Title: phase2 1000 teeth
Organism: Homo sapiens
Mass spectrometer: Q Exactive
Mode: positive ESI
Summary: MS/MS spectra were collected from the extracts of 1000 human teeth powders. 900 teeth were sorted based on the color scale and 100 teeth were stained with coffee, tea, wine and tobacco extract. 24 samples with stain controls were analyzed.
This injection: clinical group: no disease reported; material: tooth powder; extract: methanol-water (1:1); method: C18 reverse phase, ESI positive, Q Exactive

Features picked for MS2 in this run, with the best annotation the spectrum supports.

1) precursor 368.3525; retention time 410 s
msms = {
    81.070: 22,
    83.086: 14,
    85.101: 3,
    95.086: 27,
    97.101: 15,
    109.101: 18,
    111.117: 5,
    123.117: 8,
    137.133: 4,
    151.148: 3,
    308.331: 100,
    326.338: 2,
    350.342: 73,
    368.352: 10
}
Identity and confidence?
Ion C23H46NO2+, likely [M+H]+ of C23H45NO2; structure open. Confidence 0.84.
Fragment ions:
  368.352: C23H46NO2+ precursor
  350.342: C23H44NO+
  308.331: C21H42N+
  123.117: C9H15+
  111.117: C8H15+
  109.101: C8H13+
  97.101: C7H13+
  95.086: C7H11+
  83.086: C6H11+
  81.070: C6H9+

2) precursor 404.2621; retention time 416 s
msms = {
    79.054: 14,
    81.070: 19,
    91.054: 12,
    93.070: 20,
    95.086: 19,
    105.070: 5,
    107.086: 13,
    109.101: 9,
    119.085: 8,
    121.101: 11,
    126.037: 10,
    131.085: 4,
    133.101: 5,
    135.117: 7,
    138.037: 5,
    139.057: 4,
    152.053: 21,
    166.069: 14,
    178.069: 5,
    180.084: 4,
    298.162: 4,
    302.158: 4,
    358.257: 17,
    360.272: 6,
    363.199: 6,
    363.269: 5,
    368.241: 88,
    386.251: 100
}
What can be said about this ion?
Ion formula probably C24H38NO2S+. Confidence 0.74.
Fragment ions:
  386.251: C24H36NOS+
  368.241: C24H34NS+
  360.272: C23H38NS+
  358.257: C23H36NS+
  302.158: C18H24NOS+
  180.084: C10H14NS+
  178.069: C10H12NS+
  166.069: C9H12NS+
  152.053: C8H10NS+
  139.057: C8H11S+
  138.037: C7H8NS+
  135.117: C10H15+
  133.101: C10H13+
  131.085: C10H11+
  126.037: C6H8NS+
  121.101: C9H13+
  119.085: C9H11+
  109.101: C8H13+
  107.086: C8H11+
  105.070: C8H9+
  95.086: C7H11+
  93.070: C7H9+
  91.054: C7H7+
  81.070: C6H9+
  79.054: C6H7+

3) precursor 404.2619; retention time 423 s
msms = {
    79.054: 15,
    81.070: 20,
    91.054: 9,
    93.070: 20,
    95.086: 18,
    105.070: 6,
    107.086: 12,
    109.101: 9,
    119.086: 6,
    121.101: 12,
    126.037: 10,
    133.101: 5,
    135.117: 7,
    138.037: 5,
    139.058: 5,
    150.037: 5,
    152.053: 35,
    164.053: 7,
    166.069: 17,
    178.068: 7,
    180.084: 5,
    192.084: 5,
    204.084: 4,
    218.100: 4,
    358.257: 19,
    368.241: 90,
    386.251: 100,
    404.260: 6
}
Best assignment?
Ion formula probably C24H38NO2S+. Confidence 0.74.
Fragment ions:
  404.260: C24H38NO2S+ precursor
  386.251: C24H36NOS+
  368.241: C24H34NS+
  358.257: C23H36NS+
  218.100: C13H16NS+
  204.084: C12H14NS+
  192.084: C11H14NS+
  180.084: C10H14NS+
  178.068: C10H12NS+
  166.069: C9H12NS+
  164.053: C9H10NS+
  152.053: C8H10NS+
  150.037: C8H8NS+
  139.058: C8H11S+
  138.037: C7H8NS+
  135.117: C10H15+
  133.101: C10H13+
  126.037: C6H8NS+
  121.101: C9H13+
  119.086: C9H11+
  109.101: C8H13+
  107.086: C8H11+
  105.070: C8H9+
  95.086: C7H11+
  93.070: C7H9+
  91.054: C7H7+
  81.070: C6H9+
  79.054: C6H7+

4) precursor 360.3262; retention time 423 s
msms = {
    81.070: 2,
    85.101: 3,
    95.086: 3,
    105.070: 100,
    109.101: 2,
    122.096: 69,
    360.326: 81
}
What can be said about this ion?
Ion C24H42NO+, likely [M+H]+ of C24H41NO; structure open. Confidence 1.00.
Ranked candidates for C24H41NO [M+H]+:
  0.30 C16 0 N-Acyl 2-phenylethylamine, CCCCCCCCCCCCCCCC(=O)NCCc1ccccc1
  0.70 none of these
Fragment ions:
  360.326: C24H42NO+ precursor
  122.096: C8H12N+
  105.070: C8H9+

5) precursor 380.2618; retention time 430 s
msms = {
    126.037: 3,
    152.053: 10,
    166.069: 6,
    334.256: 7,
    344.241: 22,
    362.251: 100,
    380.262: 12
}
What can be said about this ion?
Ion formula probably C22H38NO2S+. Confidence 0.71.
Fragment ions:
  380.262: C22H38NO2S+ precursor
  362.251: C22H36NOS+
  344.241: C22H34NS+
  334.256: C21H36NS+
  166.069: C9H12NS+
  152.053: C8H10NS+

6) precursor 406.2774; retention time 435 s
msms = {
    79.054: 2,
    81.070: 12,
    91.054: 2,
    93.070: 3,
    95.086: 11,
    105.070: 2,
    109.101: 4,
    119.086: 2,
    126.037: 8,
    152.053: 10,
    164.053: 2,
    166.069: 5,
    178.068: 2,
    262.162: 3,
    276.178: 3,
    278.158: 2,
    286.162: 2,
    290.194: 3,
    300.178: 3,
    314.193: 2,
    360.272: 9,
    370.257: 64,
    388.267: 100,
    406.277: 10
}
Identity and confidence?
Ion formula probably C24H40NO2S+. Confidence 0.76.
Fragment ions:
  406.277: C24H40NO2S+ precursor
  388.267: C24H38NOS+
  370.257: C24H36NS+
  360.272: C23H38NS+
  166.069: C9H12NS+
  152.053: C8H10NS+
  126.037: C6H8NS+
  109.101: C8H13+
  95.086: C7H11+
  81.070: C6H9+

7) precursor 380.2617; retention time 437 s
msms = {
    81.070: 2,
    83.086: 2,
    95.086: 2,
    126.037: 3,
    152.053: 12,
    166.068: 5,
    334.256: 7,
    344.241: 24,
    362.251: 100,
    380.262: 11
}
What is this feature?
Ion formula probably C22H38NO2S+. Confidence 0.71.
Fragment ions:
  380.262: C22H38NO2S+ precursor
  362.251: C22H36NOS+
  344.241: C22H34NS+
  334.256: C21H36NS+
  166.068: C9H12NS+
  152.053: C8H10NS+

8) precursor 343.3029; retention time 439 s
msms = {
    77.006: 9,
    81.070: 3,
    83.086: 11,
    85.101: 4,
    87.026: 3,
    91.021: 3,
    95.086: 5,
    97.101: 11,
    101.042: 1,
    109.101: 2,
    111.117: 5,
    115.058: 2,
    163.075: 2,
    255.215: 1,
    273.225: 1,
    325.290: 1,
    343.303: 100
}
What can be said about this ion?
C21H43OS+ fits the precursor and fragments; [M+H]+ of C21H42OS. Structure not assigned.
Fragment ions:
  343.303: C21H43OS+ precursor
  273.225: C16H33OS+
  255.215: C16H31S+
  115.058: C6H11S+
  111.117: C8H15+
  109.101: C8H13+
  101.042: C5H9S+
  97.101: C7H13+
  95.086: C7H11+
  91.021: C3H7OS+
  87.026: C4H7S+
  85.101: C6H13+
  83.086: C6H11+
  81.070: C6H9+
  77.006: C2H5OS+

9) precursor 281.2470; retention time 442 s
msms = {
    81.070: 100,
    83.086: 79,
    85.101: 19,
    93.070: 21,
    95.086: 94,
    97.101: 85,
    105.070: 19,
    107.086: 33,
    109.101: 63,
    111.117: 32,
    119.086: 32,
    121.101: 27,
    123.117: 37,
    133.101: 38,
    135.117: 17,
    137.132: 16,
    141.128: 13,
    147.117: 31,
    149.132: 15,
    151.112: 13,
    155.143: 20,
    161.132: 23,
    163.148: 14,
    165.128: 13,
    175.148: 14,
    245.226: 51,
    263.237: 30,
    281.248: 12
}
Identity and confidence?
Composition C18H33O2+; not identified further. Class: Fatty Acyls. Confidence 1.00.
Fragment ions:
  281.248: C18H33O2+ precursor
  263.237: C18H31O+
  245.226: C18H29+
  165.128: C11H17O+
  163.148: C12H19+
  155.143: C10H19O+
  151.112: C10H15O+
  149.132: C11H17+
  147.117: C11H15+
  141.128: C9H17O+
  137.132: C10H17+
  135.117: C10H15+
  133.101: C10H13+
  123.117: C9H15+
  121.101: C9H13+
  119.086: C9H11+
  111.117: C8H15+
  109.101: C8H13+
  107.086: C8H11+
  105.070: C8H9+
  97.101: C7H13+
  95.086: C7H11+
  93.070: C7H9+
  85.101: C6H13+
  83.086: C6H11+
  81.070: C6H9+

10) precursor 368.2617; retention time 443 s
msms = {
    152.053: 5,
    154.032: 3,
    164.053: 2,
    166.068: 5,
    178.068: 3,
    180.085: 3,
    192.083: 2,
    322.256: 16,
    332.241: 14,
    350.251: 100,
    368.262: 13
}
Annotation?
Ion formula probably C21H38NO2S+. Confidence 0.73.
Fragment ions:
  368.262: C21H38NO2S+ precursor
  350.251: C21H36NOS+
  332.241: C21H34NS+
  322.256: C20H36NS+
  166.068: C9H12NS+
  152.053: C8H10NS+

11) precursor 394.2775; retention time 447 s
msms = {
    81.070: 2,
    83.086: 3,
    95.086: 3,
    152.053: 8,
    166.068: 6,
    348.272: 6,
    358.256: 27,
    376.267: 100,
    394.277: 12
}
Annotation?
Ion formula probably C23H40NO2S+. Confidence 0.74.
Fragment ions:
  394.277: C23H40NO2S+ precursor
  376.267: C23H38NOS+
  358.256: C23H36NS+
  348.272: C22H38NS+
  166.068: C9H12NS+
  152.053: C8H10NS+

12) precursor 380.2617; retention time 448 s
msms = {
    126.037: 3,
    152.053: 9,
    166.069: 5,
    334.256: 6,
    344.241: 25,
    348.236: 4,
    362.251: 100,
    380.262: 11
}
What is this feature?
Ion formula probably C22H38NO2S+. Confidence 0.71.
Fragment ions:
  380.262: C22H38NO2S+ precursor
  362.251: C22H36NOS+
  344.241: C22H34NS+
  334.256: C21H36NS+
  166.069: C9H12NS+
  152.053: C8H10NS+

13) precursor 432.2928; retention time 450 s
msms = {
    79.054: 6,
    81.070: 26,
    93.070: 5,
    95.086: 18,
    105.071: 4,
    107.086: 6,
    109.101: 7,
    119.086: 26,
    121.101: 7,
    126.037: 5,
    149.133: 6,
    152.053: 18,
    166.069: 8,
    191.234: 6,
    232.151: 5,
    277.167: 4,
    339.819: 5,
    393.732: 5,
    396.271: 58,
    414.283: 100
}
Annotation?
Composition C26H42NO2S+; not identified further. Confidence 0.90.
Fragment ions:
  414.283: C26H40NOS+
  396.271: C26H38NS+
  166.069: C9H12NS+
  152.053: C8H10NS+
  149.133: C11H17+
  126.037: C6H8NS+
  121.101: C9H13+
  119.086: C9H11+
  109.101: C8H13+
  107.086: C8H11+
  105.071: C8H9+
  95.086: C7H11+
  93.070: C7H9+
  81.070: C6H9+
  79.054: C6H7+

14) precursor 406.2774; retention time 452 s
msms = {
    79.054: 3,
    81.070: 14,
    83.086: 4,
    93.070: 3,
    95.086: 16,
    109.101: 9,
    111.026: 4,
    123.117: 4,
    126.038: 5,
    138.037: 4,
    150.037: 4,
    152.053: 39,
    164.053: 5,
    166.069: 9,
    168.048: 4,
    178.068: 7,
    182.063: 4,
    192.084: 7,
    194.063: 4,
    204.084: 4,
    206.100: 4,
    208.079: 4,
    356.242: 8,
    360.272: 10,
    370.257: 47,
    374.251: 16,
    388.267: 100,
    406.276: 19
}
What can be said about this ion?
Ion formula probably C24H40NO2S+. Confidence 0.76.
Fragment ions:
  406.276: C24H40NO2S+ precursor
  388.267: C24H38NOS+
  374.251: C23H36NOS+
  370.257: C24H36NS+
  360.272: C23H38NS+
  356.242: C23H34NS+
  194.063: C10H12NOS+
  192.084: C11H14NS+
  182.063: C9H12NOS+
  178.068: C10H12NS+
  168.048: C8H10NOS+
  166.069: C9H12NS+
  164.053: C9H10NS+
  152.053: C8H10NS+
  150.037: C8H8NS+
  138.037: C7H8NS+
  126.038: C6H8NS+
  109.101: C8H13+
  95.086: C7H11+
  81.070: C6H9+

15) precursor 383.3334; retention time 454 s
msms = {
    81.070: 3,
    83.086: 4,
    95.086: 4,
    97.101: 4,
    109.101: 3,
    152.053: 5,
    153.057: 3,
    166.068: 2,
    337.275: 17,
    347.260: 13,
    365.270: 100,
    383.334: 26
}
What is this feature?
No confident match or formula.

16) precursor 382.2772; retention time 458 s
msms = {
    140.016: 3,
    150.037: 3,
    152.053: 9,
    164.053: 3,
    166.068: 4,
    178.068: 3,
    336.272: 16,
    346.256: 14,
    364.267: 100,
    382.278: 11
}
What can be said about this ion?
Ion C22H40NO2S+, likely [M+H]+ of C22H39NO2S; structure open. Confidence 0.71.
Fragment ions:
  382.278: C22H40NO2S+ precursor
  364.267: C22H38NOS+
  346.256: C22H36NS+
  336.272: C21H38NS+
  166.068: C9H12NS+
  152.053: C8H10NS+

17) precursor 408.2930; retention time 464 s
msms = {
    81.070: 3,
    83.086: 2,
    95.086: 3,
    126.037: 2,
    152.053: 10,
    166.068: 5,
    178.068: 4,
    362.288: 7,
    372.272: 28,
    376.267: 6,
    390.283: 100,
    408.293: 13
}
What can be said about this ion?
Ion formula probably C24H42NO2S+. Confidence 0.76.
Fragment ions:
  408.293: C24H42NO2S+ precursor
  390.283: C24H40NOS+
  376.267: C23H38NOS+
  372.272: C24H38NS+
  362.288: C23H40NS+
  178.068: C10H12NS+
  166.068: C9H12NS+
  152.053: C8H10NS+

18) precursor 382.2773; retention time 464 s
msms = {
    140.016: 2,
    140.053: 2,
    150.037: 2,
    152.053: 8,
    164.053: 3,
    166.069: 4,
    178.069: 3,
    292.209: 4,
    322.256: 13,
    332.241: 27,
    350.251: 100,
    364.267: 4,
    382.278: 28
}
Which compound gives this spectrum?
Ion C22H40NO2S+, likely [M+H]+ of C22H39NO2S; structure open. Confidence 0.75.
Fragment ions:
  382.278: C22H40NO2S+ precursor
  364.267: C22H38NOS+
  350.251: C21H36NOS+
  332.241: C21H34NS+
  322.256: C20H36NS+
  166.069: C9H12NS+
  152.053: C8H10NS+

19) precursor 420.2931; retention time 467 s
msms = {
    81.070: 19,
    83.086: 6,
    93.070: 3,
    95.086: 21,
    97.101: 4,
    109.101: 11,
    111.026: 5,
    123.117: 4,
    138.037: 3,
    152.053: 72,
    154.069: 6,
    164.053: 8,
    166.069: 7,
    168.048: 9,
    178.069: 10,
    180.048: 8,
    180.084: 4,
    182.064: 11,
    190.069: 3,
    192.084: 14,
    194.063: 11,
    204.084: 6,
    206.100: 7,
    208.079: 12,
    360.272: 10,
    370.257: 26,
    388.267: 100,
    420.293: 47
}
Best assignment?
C25H42NO2S+ fits the precursor and fragments; [M+H]+ of C25H41NO2S. Structure not assigned.
Fragment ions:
  420.293: C25H42NO2S+ precursor
  388.267: C24H38NOS+
  370.257: C24H36NS+
  360.272: C23H38NS+
  208.079: C11H14NOS+
  206.100: C12H16NS+
  204.084: C12H14NS+
  194.063: C10H12NOS+
  192.084: C11H14NS+
  182.064: C9H12NOS+
  180.048: C9H10NOS+
  178.069: C10H12NS+
  168.048: C8H10NOS+
  166.069: C9H12NS+
  164.053: C9H10NS+
  154.069: C8H12NS+
  152.053: C8H10NS+
  111.026: C6H7S+
  109.101: C8H13+
  95.086: C7H11+
  83.086: C6H11+
  81.070: C6H9+

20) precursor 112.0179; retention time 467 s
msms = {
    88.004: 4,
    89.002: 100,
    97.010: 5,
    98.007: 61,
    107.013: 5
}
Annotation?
No annotation.

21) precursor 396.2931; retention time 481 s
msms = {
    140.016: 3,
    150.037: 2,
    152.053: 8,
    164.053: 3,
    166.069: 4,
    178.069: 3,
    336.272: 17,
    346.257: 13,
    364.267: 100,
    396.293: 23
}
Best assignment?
Ion C23H42NO2S+, likely [M+H]+ of C23H41NO2S; structure open. Confidence 0.96.
Fragment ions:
  396.293: C23H42NO2S+ precursor
  364.267: C22H38NOS+
  346.257: C22H36NS+
  336.272: C21H38NS+
  166.069: C9H12NS+
  152.053: C8H10NS+

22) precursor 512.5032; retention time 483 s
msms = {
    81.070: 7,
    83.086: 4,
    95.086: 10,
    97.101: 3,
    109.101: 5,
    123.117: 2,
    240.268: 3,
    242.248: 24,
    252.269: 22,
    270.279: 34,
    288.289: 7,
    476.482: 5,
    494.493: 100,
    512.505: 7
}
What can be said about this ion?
Ion C32H66NO3+, likely [M+H]+ of C32H65NO3; structure open. Class: Sphingolipids. Confidence 1.00.
Fragment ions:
  512.505: C32H66NO3+ precursor
  494.493: C32H64NO2+
  476.482: C32H62NO+
  288.289: C17H38NO2+
  270.279: C17H36NO+
  252.269: C17H34N+
  242.248: C15H32NO+
  109.101: C8H13+
  95.086: C7H11+
  81.070: C6H9+
